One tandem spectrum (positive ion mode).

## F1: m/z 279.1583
273.253 85
264.180 65
252.998 64
246.144 67
231.123 80
230.929 65
223.088 65
205.055 67
180.006 62
179.040 67
179.006 126
175.102 79
162.930 67
156.023 94
151.022 69
150.027 96
149.023 999 C8H5O3+
148.868 94
136.936 79
134.036 77
129.086 62
122.032 77
121.109 96
121.027 127 C7H5O2+
115.054 122 C9H7+
107.084 84 C8H11+
105.027 90
95.081 70
Which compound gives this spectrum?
Composition C16H23O4+; not identified further. Class: Benzene and substituted derivatives. (p = 0.96). RT 7.0 min.
Ranked candidates for C16H22O4 [M+H]+: Dibutyl phthalate, CCCCOC(=O)c1ccccc1C(=O)OCCCC, p=0.18 | Diisobutyl phthalate, CC(C)COC(=O)c1ccccc1C(=O)OCC(C)C, p=0.04 | none of these, p=0.78

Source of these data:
The study covers: Acropora, Porites
Mass spectrometer: maXis
Method: maXis qTOF positive mode
Health: black reef (iron enriched)
Extract: 70% methanol
Material: coral or algae tissue disc
Title: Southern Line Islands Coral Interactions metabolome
